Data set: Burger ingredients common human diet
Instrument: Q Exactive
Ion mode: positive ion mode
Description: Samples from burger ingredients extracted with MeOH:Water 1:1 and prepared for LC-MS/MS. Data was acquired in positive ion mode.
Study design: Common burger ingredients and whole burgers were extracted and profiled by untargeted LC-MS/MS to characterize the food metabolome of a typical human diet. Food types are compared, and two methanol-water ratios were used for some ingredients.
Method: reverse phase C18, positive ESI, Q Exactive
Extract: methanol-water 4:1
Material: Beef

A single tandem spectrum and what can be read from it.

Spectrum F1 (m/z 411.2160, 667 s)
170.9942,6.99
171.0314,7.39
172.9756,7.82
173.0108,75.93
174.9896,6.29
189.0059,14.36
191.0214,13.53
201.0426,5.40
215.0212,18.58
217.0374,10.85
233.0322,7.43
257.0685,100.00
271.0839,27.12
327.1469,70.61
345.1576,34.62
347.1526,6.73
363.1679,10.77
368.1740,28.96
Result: Unassigned.
